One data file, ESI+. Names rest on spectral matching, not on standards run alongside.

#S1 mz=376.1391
99.0441 23
211.0756 458 [C14H11O2+]
212.0781 27
225.0920 39
231.0803 34
235.0758 34
249.0911 254 [C17H13O2+]
250.0948 21
253.0858 26
257.0809 54 [C15H13O4+]
267.1013 75 [C17H15O3+]
277.0858 59 [C18H13O3+]
295.0961 797 [C18H15O4+]
296.0996 71
313.1066 999 [C18H17O5+]
314.1099 90
341.1021 86 [C19H17O6+]
Identity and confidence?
C19H22NO7+; most likely C19H18O7 as [M+NH4]+. No structure assigned. (p = 0.98). RT 153 s.

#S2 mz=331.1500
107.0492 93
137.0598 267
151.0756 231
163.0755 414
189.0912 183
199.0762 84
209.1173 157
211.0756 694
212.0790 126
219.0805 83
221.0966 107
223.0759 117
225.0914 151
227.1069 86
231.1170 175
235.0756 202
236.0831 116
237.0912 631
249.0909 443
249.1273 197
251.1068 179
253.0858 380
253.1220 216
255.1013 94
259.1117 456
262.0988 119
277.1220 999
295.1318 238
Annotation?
No confident match or formula. RT 154 s.

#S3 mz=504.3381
59.0497 234 [C3H7O+]
87.0442 82 [C4H7O2+]
89.0598 999 [C4H9O2+]
101.0598 37
103.0754 174 [C5H11O2+]
107.0704 21
131.0705 27
133.0860 600 [C6H13O3+]
147.1017 127 [C7H15O3+]
161.1173 24
177.1123 144 [C8H17O4+]
191.1278 38
221.1386 21
239.1491 21
283.1746 30
327.2014 37
371.2279 33
447.3469 36
487.3107 24
Best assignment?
C22H50NO11+; most likely C22H46O11 as [M+NH4]+. No structure assigned. Class: Organooxygen compounds. (p = 0.99). RT 154 s.
Ranked candidates for C22H46O11 [M+NH4]+: CC(O)COC(C)COCCOCCOCCOCCOCCOCCOCCOCCO (in silico) (8%) | COCCOCCOCCOCCOCCOCCOCCOCCOCCOCCOC (8%) | COCCOCCOCCOCCOCCOCCOCCOCCOCCOCCCO (3%) | something else (81%)

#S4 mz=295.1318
59.0497 68 [C3H7O+]
183.0806 41 [C13H11O+]
199.0754 182 [C13H11O2+]
207.0806 68 [C15H11O+]
209.0961 42 [C15H13O+]
209.1174 62
211.0756 734 [C14H11O2+]
212.0791 46
213.0914 74 [C14H13O2+]
219.0810 76 [C16H11O+]
223.0758 62 [C15H11O2+]
225.0914 107 [C15H13O2+]
231.0813 49 [C17H11O+]
231.1169 93 [C18H15+]
235.0754 326 [C16H11O2+]
236.0824 66
237.0911 536 [C16H13O2+]
248.0829 46
249.0910 287 [C17H13O2+]
249.1273 101 [C18H17O+]
251.1066 109 [C17H15O2+]
253.0859 549 [C16H13O3+]
253.1218 54 [C17H17O2+]
254.0895 38
259.1115 261 [C19H15O+]
262.0989 70
277.1219 999 [C19H17O2+]
278.1251 80
Identity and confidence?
C19H19O3+; most likely C19H18O3 as [M+H]+. No structure assigned. (p = 0.92). RT 155 s.
Ranked candidates for C19H18O3 [M+H]+: O=C1C=CCCc2ccc(O)c(c2)-c2cc(ccc2O)CC1 (14%) | O=C1C=CCCCc2ccc(O)c(c2)-c2cc(ccc2O)C1 (7%) | O=C1C=CCc2ccc(O)c(c2)-c2cc(ccc2O)CCC1 (4%) | something else (75%)

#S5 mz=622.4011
59.0497 41 [C3H7O+]
87.0442 113 [C4H7O2+]
89.0598 999 [C4H9O2+]
103.0754 21
107.0703 23
131.0704 34
133.0860 579 [C6H13O3+]
147.1018 29
177.1123 136 [C8H17O4+]
447.3473 33
What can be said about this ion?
C27H60NO14+; most likely C27H56O14 as [M+NH4]+. No structure assigned. Class: Organooxygen compounds. (p = 0.95). RT 156 s.
Ranked candidates for C27H56O14 [M+NH4]+: COCCOCCOCCOCCOCCOCCOCCOCCOCCOCCOCCOCCOCCO (30%) | CC(O)COCCOCCOCCOCCOCCOCCOCCOCCOCCOCCOCCOCCO (in silico) (4%) | something else (66%)

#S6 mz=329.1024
143.0492 35
199.0755 201 [C13H11O2+]
209.0963 20
219.0808 28
223.0756 94 [C15H11O2+]
225.0913 24
227.0705 999 [C14H11O3+]
228.0739 50
237.0911 116 [C16H13O2+]
241.0860 148 [C15H13O3+]
251.0702 81 [C16H11O3+]
255.1016 31
265.0858 70 [C17H13O3+]
267.1015 43 [C17H15O3+]
269.0808 21
283.0962 97 [C17H15O4+]
293.0807 50 [C18H13O4+]
293.1169 33
311.0910 59 [C18H15O5+]
311.1276 29
329.1019 28 [C18H17O6+ precursor]
Identity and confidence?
Composition C18H17O6+; not identified further. (p = 1.00). RT 160 s.

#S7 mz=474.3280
57.0340 25
59.0497 600 [C3H7O+]
85.0287 30
87.0442 91 [C4H7O2+]
89.0599 999 [C4H9O2+]
97.0288 22
101.0599 88 [C5H9O2+]
103.0755 355 [C5H11O2+]
107.0703 36
117.0910 74 [C6H13O2+]
131.0704 25
133.0860 526 [C6H13O3+]
147.1017 251 [C7H15O3+]
161.1174 73 [C8H17O3+]
167.0706 31
177.1124 114 [C8H17O4+]
191.1280 54 [C9H19O4+]
195.1227 25
205.1434 41 [C10H21O4+]
239.1488 44 [C10H23O6+]
283.1748 72 [C12H27O7+]
367.0847 27
447.3471 56
457.3010 38
Annotation?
C21H48NO10+; most likely C21H44O10 as [M+NH4]+. No structure assigned. Class: Organooxygen compounds. (p = 0.97). RT 162 s.
Ranked candidates for C21H44O10 [M+NH4]+: CCOCCOCCOCCOCCOCCOCCOCCOCCOCCOC (12%) | something else (88%)

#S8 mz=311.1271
191.0856 27
195.0805 24
199.0754 87 [C13H11O2+]
209.0964 63 [C15H13O+]
211.0755 400 [C14H11O2+]
212.0789 30
219.0808 112 [C16H11O+]
223.0756 44 [C15H11O2+]
225.0913 146 [C15H13O2+]
231.0809 24
233.0962 30
237.0911 999 [C16H13O2+]
238.0944 82
241.0861 92 [C15H13O3+]
247.1116 33
249.0910 102 [C17H13O2+]
250.0973 20
251.1066 64 [C17H15O2+]
257.0959 45 [C19H13O+]
265.1219 59 [C18H17O2+]
275.1064 159 [C19H15O2+]
293.1169 136 [C19H17O3+]
311.1271 219 [C19H19O4+ precursor]
Identity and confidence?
Composition C19H19O4+; not identified further. May be an in-source fragment. (p = 1.00). RT 162 s.

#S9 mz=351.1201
85.0649 46 [C5H9O+]
93.0700 57 [C7H9+]
95.0856 46 [C7H11+]
99.0442 142 [C5H7O2+]
101.0598 44 [C5H9O2+]
107.0857 65 [C8H11+]
109.0649 61 [C7H9O+]
111.0804 53 [C7H11O+]
121.1011 43 [C9H13+]
123.0804 68
125.0601 49 [C7H9O2+]
125.0961 63 [C8H13O+]
135.0806 51 [C9H11O+]
149.0965 80 [C10H13O+]
153.0913 57 [C9H13O2+]
165.0913 56 [C10H13O2+]
167.1068 75 [C10H15O2+]
183.1019 104 [C10H15O3+]
189.1275 49 [C13H17O+]
195.1015 75 [C11H15O3+]
209.1171 81 [C12H17O3+]
211.0755 83 [C14H11O2+]
291.1004 59 [C17H16NaO3+]
293.1738 95
315.1950 65
333.1668 118
333.2057 99
351.1212 999 [C19H20NaO5+ precursor]
What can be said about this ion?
C19H20NaO5+; most likely C19H20O5 as [M+Na]+. No structure assigned. Another ion of the same compound would help confirm this. (p = 0.92). RT 164 s.

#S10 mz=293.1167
211.0756 61 [C14H11O2+]
223.0757 79 [C15H11O2+]
229.1013 44 [C18H13+]
231.0806 34
233.0963 47 [C17H13O+]
237.0911 41 [C16H13O2+]
247.0758 28
247.1121 90 [C18H15O+]
249.0910 148 [C17H13O2+]
250.0982 48
251.1068 79 [C17H15O2+]
257.0961 138 [C19H13O+]
260.0829 25
264.1099 63
265.0863 23
265.1219 111 [C18H17O2+]
275.1065 999 [C19H15O2+]
276.1097 59
293.1165 553 [C19H17O3+ precursor]
Identity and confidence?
Composition C19H17O3+; not identified further. (p = 1.00). RT 164 s.

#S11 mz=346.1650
83.0493 28
95.0492 29
99.0441 25
183.0386 31
192.0438 58
199.0754 78 [C13H11O2+]
209.0963 26
211.0756 345 [C14H11O2+]
212.0790 33
219.0808 45 [C16H11O+]
223.0755 54
225.0913 160 [C15H13O2+]
233.0965 26
237.0912 785 [C16H13O2+]
238.0944 60
241.0860 143 [C15H13O3+]
247.1120 35
249.0910 122 [C17H13O2+]
250.0976 26
251.1068 77 [C17H15O2+]
257.0962 50 [C19H13O+]
265.1219 110 [C18H17O2+]
275.1065 275 [C19H15O2+]
293.1169 307 [C19H17O3+]
294.1199 26
311.1272 999 [C19H19O4+]
312.1306 85
338.0995 25
What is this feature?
C19H24NO5+; most likely C19H20O5 as [M+NH4]+. No structure assigned. Class: Diarylheptanoids. (p = 0.98). RT 164 s.

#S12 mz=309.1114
55.0184 28
81.0337 77 [C5H5O+]
83.0493 127 [C5H7O+]
85.0286 55 [C4H5O2+]
181.0648 31
183.0805 54 [C13H11O+]
197.0597 28
199.0755 111 [C13H11O2+]
202.0775 38
211.0756 999 [C14H11O2+]
212.0788 71
217.1013 67 [C17H13+]
220.0884 40
225.0913 48 [C15H13O2+]
231.0808 35
235.0760 44 [C16H11O2+]
235.1116 74 [C17H15O+]
237.0910 39
245.0961 230 [C18H13O+]
248.0828 36
249.0907 70 [C17H13O2+]
255.0804 31
263.1066 493 [C18H15O2+]
264.1099 47
273.0908 111 [C19H13O2+]
291.1013 472 [C19H15O3+]
292.1045 52
309.1118 222 [C19H17O4+ precursor]
Annotation?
Composition C19H17O4+; not identified further. (p = 1.00). RT 164 s.

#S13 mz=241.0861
71.0495 17 [C4H7O+]
97.0649 59
99.0441 54 [C5H7O2+]
107.0856 19
123.0805 28
125.0962 25
137.0962 17
143.1068 27
152.0623 19
165.0700 21 [C13H9+]
167.0856 96 [C13H11+]
169.0649 23 [C12H9O+]
171.0806 18 [C12H11O+]
177.0699 39 [C14H9+]
185.0962 28 [C13H13O+]
189.0913 30
194.0727 38 [C14H10O+•]
195.0805 189 [C14H11O+]
197.0597 31 [C13H9O2+]
198.0675 56 [C13H10O2+•]
207.1019 20
210.0676 26 [C14H10O2+•]
212.0829 15
213.0912 33 [C14H13O2+]
223.0756 138 [C15H11O2+]
223.1333 21
225.1122 38
241.0861 999 [C15H13O3+ precursor]
Annotation?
Composition C15H13O3+; not identified further. (p = 1.00). RT 165 s.

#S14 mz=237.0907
69.0338 24 [C4H5O+]
71.0496 27 [C4H7O+]
81.0700 30
93.0701 24
95.0492 39 [C6H7O+]
99.0442 28 [C5H7O2+]
107.0856 23
109.0649 74
125.0597 27
133.1012 32
135.0804 26
145.1017 23
151.1117 22
165.0701 25 [C13H9+]
166.0779 41 [C13H10+•]
176.0583 28
178.0783 29
181.1013 41 [C14H13+]
191.0856 82 [C15H11+]
194.0729 47 [C14H10O+•]
195.0804 23 [C14H11O+]
209.0964 121 [C15H13O+]
219.0811 305 [C16H11O+]
219.1016 26
219.1373 29
220.0848 22
222.0680 25
237.0912 999 [C16H13O2+ precursor]
Identity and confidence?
Composition C16H13O2+; not identified further. (p = 1.00). RT 165 s.

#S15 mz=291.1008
170.0728 44
197.0597 61 [C13H9O2+]
202.0775 34
210.0676 28
217.1014 43 [C17H13+]
220.0886 28
235.0760 23
235.1118 61 [C17H15O+]
245.0960 182 [C18H13O+]
248.0831 21
249.0905 24
261.0910 23
263.1066 951 [C18H15O2+]
264.1098 69
273.0908 83 [C19H13O2+]
291.1008 999 [C19H15O3+ precursor]
What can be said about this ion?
Composition C19H15O3+; not identified further. (p = 1.00). RT 165 s.

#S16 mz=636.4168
59.0497 144 [C3H7O+]
87.0442 112 [C4H7O2+]
89.0598 999 [C4H9O2+]
101.0599 27
103.0754 109 [C5H11O2+]
107.0704 20
131.0703 31
133.0860 584 [C6H13O3+]
147.1017 99 [C7H15O3+]
177.1123 130 [C8H17O4+]
191.1279 30
211.0756 24
213.0913 26
447.3474 30
Best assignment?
C28H62NO14+; most likely C28H58O14 as [M+NH4]+. No structure assigned. Class: Organooxygen compounds. (p = 0.91). RT 167 s.
Ranked candidates for C28H58O14 [M+NH4]+: CCOCCOCCOCCOCCOCCOCCOCCOCCOCCOCCOCCOCCOCCO (19%) | OCCOCCOCCOCCOCCOCCOCCCCOCCOCCOCCOCCOCCOCCO (in silico) (13%) | something else (68%)

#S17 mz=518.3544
59.0497 252 [C3H7O+]
87.0442 113 [C4H7O2+]
89.0599 999 [C4H9O2+]
101.0599 49 [C5H9O2+]
103.0755 215 [C5H11O2+]
117.0912 27
131.0704 29
133.0861 608 [C6H13O3+]
147.1018 131 [C7H15O3+]
161.1173 43 [C8H17O3+]
177.1123 139 [C8H17O4+]
181.0500 42 [C9H9O4+]
191.1276 49 [C9H19O4+]
205.1441 32
211.0748 23
327.2031 22
447.3474 38
Which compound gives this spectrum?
C23H52NO11+; most likely C23H48O11 as [M+NH4]+. No structure assigned. Class: Organooxygen compounds. (p = 0.96). RT 169 s.

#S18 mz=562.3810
59.0497 448 [C3H7O+]
87.0442 94 [C4H7O2+]
89.0599 999 [C4H9O2+]
101.0598 74 [C5H9O2+]
103.0755 287 [C5H11O2+]
117.0910 48 [C6H13O2+]
131.0704 28
133.0860 554 [C6H13O3+]
147.1017 198 [C7H15O3+]
161.1175 67 [C8H17O3+]
177.1122 129 [C8H17O4+]
191.1279 58 [C9H19O4+]
205.1436 34
283.1754 21
327.2025 24
371.2271 23
447.3465 42
Identity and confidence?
C25H56NO12+; most likely C25H52O12 as [M+NH4]+. No structure assigned. Class: Organooxygen compounds. (p = 0.97). RT 170 s.
Ranked candidates for C25H52O12 [M+NH4]+: CC(C)OCCOCCOCCOCCOCCOCCOCCOCCOCCOCCOCCO (6%) | CCOCCOCCOCCOCCOCCOCCOCCOCCOCCOCCOCCOC (5%) | CC(COCCOCCOCCOCCOCCO)OCC(C)OCC(C)OCCOCCOCCO (in silico) (4%) | something else (85%)

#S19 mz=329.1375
183.0807 27
199.0755 28
211.0756 999 [C14H11O2+]
212.0789 63
223.0756 23
225.0914 101 [C15H13O2+]
227.0704 56 [C14H11O3+]
237.0911 48 [C16H13O2+]
251.1069 57 [C17H15O2+]
253.0860 202 [C16H13O3+]
269.1172 51 [C17H17O3+]
275.1064 42 [C19H15O2+]
283.0963 70 [C17H15O4+]
293.1170 28
311.0909 56
311.1276 88 [C19H19O4+]
What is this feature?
Composition C19H21O5+; not identified further. (p = 1.00). RT 173 s.

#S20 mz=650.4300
59.0497 244 [C3H7O+]
87.0442 109 [C4H7O2+]
89.0598 999 [C4H9O2+]
101.0599 50 [C5H9O2+]
103.0754 197 [C5H11O2+]
107.0703 30
117.0907 25
131.0702 31
133.0860 587 [C6H13O3+]
140.0679 26
147.1017 148 [C7H15O3+]
161.1174 41 [C8H17O3+]
177.1123 139 [C8H17O4+]
181.0494 32
191.1281 44 [C9H19O4+]
205.1445 24
447.3472 37
What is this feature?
C29H64NO14+; most likely C29H60O14 as [M+NH4]+. No structure assigned. Class: Organooxygen compounds. (p = 0.91). RT 178 s.

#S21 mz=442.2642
55.0184 31 [C3H3O+]
57.0341 73 [C3H5O+]
59.0496 56
61.0290 58 [C2H5O2+]
69.0339 116 [C4H5O+]
71.0495 34 [C4H7O+]
73.0288 171 [C3H5O2+]
81.0337 35 [C5H5O+]
85.0286 999 [C4H5O2+]
87.0443 62 [C4H7O2+]
89.0599 73
91.0392 59 [C3H7O3+]
95.0494 31
97.0285 349 [C5H5O2+]
97.0649 30
99.0442 90 [C5H7O2+]
103.0389 32 [C4H7O3+]
109.0286 69 [C6H5O2+]
109.0648 38
115.0391 132 [C5H7O3+]
123.0806 31
125.0963 34
127.0391 406 [C6H7O3+]
133.0496 166 [C5H9O4+]
133.0860 34
145.0497 702 [C6H9O4+]
163.0603 141 [C6H11O5+]
301.0947 36
Identity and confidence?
Level 2: 2-octoxy-6-[[(2S,3R,4S,5R)-3,4,5-trihydroxyoxan-2-yl]oxymethyl]oxane-3,4,5-triol | C19H36O10 | [M+NH4]+ | CCCCCCCCOC1OC(COC2OCC(O)C(O)C2O)C(O)C(O)C1O Regioisomers cannot be ruled out by MS2. (Lipids and lipid-like molecules / Fatty Acyls). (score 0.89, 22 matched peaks). RT 180 s.

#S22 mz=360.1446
237.0911 185 [C16H13O2+]
279.1013 222 [C18H15O3+]
297.1117 999 [C18H17O4+]
298.1151 77
Best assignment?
C19H22NO6+; most likely C19H18O6 as [M+NH4]+. No structure assigned. (p = 0.98). RT 182 s.

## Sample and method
Species: Homo sapiens
Instrument: Q Exactive
Sample: method: C18 positive ESI, Q Exactive; material: vagina; extract: ethanol-water (9:1); clinical group: healthy
Dataset: Amerindians UrbanizationGradient
Tags: feces, urine, skin, urban
